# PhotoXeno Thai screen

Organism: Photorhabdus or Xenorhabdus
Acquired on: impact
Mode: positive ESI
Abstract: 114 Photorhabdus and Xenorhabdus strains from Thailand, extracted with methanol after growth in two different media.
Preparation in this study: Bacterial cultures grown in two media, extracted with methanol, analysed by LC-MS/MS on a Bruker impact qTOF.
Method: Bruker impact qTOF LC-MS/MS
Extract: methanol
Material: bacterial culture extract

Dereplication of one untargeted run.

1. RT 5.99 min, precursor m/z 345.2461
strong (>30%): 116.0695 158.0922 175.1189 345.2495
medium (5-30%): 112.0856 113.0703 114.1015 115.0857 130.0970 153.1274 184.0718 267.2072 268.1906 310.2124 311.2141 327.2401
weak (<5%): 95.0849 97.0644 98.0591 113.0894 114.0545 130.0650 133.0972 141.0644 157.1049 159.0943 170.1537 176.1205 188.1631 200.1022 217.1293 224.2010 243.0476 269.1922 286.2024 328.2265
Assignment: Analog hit: 3-hydroxynonanoyl arginine | CCCCCCC(O)CC(=O)NC(CCCNC(=N)N)C(=O)O | [M+H]+ | delta +14.0157 | +CH2. So [M+H]+ of C16H32N4O4. Probably one more CH2 (methylated form or homolog); the site is not known. The formula is firmer than the structure.
Assigned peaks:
345.2495 precursor
327.2401 C16H31N4O3+ (loss of H2O)
310.2124 C16H28N3O3+ (loss of H2O + NH3)
286.2024 C15H28NO4+ (loss of CH5N3)
268.1906 C15H26NO3+ (loss of CH7N3O)
267.2072 C15H27N2O2+ (loss of CH6N2O2)
224.2010 C14H26NO+
217.1293 C8H17N4O3+
200.1022 C8H14N3O3+
188.1631 C10H22NO2+
175.1189 C6H15N4O2+
170.1537 C10H20NO+
158.0922 C6H12N3O2+
153.1274 C10H17O+
141.0644 C6H9N2O2+
130.0970 C5H12N3O+
116.0695 C5H10NO2+
115.0857 C5H11N2O+
114.1015 C5H12N3+
114.0545 C5H8NO2+
113.0703 C5H9N2O+
112.0856 C5H10N3+
98.0591 C5H8NO+

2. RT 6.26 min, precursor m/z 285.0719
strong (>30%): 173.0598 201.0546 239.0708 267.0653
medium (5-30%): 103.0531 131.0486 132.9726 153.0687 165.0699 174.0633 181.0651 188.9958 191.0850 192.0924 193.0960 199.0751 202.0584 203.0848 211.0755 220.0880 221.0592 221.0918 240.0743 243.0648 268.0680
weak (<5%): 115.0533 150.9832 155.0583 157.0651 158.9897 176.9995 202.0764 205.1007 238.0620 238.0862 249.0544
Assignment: Formula only (level 4): C16H12O5, [M+H]+.
Assigned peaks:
267.0653 C16H11O4+ (loss of H2O)
243.0648 C14H11O4+ (loss of C2H2O)
239.0708 C15H11O3+ (loss of CH2O2)
221.0592 C15H9O2+ (loss of CH2O2 + H2O)
211.0755 C14H11O2+ (loss of C2H2O3)
201.0546 C12H9O3+ (loss of C4H4O2)
199.0751 C13H11O2+ (loss of C3H2O3)
181.0651 C13H9O+
173.0598 C11H9O2+
165.0699 C13H9+
157.0651 C11H9O+
153.0687 C12H9+
131.0486 C9H7O+
115.0533 C9H7+
103.0531 C8H7+

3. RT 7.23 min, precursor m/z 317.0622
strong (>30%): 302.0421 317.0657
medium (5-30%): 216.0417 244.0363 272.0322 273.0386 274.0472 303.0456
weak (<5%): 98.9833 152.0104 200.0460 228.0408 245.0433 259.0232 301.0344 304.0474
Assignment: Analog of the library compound (COc1cc(O)c2c(O)c3c(c(O)c2c1)C(=O)C(C)=CC3=O); mass difference +15.9949, +O. Ion C16H13O7+, neutral C16H12O7. The scaffold is a hypothesis.
Assigned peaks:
317.0657 precursor
259.0232 C13H7O6+ (loss of C3H6O)

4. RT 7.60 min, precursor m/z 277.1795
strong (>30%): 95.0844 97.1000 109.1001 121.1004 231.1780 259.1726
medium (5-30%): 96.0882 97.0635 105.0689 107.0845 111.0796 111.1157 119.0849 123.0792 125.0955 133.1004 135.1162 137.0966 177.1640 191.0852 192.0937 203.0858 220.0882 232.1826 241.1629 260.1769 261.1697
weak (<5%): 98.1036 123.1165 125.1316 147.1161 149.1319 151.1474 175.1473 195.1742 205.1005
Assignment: C14H29O3S+; most likely C14H28O3S as [M+H]+. No structure assigned.
Assigned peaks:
259.1726 C14H27O2S+ (loss of H2O)
241.1629 C14H25OS+ (loss of 2 H2O)
231.1780 C13H27OS+ (loss of CH2O2)
195.1742 C13H23O+ (loss of CH6O2S)
177.1640 C13H21+
175.1473 C13H19+
151.1474 C11H19+
149.1319 C11H17+
137.0966 C9H13O+
135.1162 C10H15+
133.1004 C10H13+
125.1316 C9H17+
125.0955 C8H13O+
123.1165 C9H15+
123.0792 C8H11O+
121.1004 C9H13+
119.0849 C9H11+
111.1157 C8H15+
111.0796 C7H11O+
109.1001 C8H13+
107.0845 C8H11+
105.0689 C8H9+
97.1000 C7H13+
97.0635 C6H9O+
95.0844 C7H11+
